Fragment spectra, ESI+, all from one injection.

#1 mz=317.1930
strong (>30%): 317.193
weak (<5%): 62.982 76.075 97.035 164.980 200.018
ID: Not annotated. Eluted at 1424 s.

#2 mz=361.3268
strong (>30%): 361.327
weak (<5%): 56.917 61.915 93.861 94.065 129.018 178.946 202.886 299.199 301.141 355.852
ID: No confident match or formula. Eluted at 1417 s.

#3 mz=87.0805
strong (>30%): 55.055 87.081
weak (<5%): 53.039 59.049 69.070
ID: C5H11O+; most likely C5H10O as [M+H]+. No structure assigned. Class: Organooxygen compounds. Eluted at 1420 s.
Chance of each structure for C5H10O [M+H]+: Pentanal, CCCCC=O (0.06); 2-Pentanone, CCCC(C)=O (0.05); Isovaleraldehyde, CC(C)CC=O (0.05); none of these (0.84)
Fragment ions: 55.055 C4H7+; 59.049 C3H7O+; 87.081 precursor

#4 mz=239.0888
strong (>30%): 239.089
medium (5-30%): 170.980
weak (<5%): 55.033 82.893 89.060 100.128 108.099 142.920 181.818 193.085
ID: No annotation. Eluted at 1405 s.

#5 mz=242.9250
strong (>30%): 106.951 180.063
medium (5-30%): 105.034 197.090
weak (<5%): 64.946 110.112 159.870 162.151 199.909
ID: Unknown. Eluted at 1415 s.

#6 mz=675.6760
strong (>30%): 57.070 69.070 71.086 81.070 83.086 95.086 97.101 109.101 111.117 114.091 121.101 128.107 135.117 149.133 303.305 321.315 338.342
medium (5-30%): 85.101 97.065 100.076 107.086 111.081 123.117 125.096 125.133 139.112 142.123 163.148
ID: The ion is C44H87N2O2+. Class: Fatty Acyls. Eluted at 1418 s.
Fragment ions: 57.070 C4H9+; 69.070 C5H9+; 71.086 C5H11+; 81.070 C6H9+; 83.086 C6H11+; 85.101 C6H13+; 95.086 C7H11+; 97.065 C6H9O+; 97.101 C7H13+; 100.076 C5H10NO+; 107.086 C8H11+; 109.101 C8H13+; 111.081 C7H11O+; 111.117 C8H15+; 114.091 C6H12NO+; 121.101 C9H13+; 123.117 C9H15+; 125.096 C8H13O+; 125.133 C9H17+; 128.107 C7H14NO+; 135.117 C10H15+; 139.112 C9H15O+; 142.123 C8H16NO+; 149.133 C11H17+; 163.148 C12H19+; 303.305 C22H39+; 321.315 C22H41O+; 338.342 C22H44NO+

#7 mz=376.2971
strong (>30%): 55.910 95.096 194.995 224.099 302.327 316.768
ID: Not annotated. Eluted at 1408 s.

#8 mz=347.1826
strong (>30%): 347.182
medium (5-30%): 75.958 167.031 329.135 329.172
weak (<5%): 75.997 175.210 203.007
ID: Unknown. Eluted at 1416 s.

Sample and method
Mass spectrometer: Q Exactive HF
Study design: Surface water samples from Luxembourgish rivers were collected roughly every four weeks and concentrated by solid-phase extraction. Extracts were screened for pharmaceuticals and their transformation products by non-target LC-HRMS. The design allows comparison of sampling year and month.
Method: LC-HRMS Q Exactive HF, positive mode
Material: river surface water
Extract: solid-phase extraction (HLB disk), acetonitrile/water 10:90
Setting: river, Luxembourg monitoring
Data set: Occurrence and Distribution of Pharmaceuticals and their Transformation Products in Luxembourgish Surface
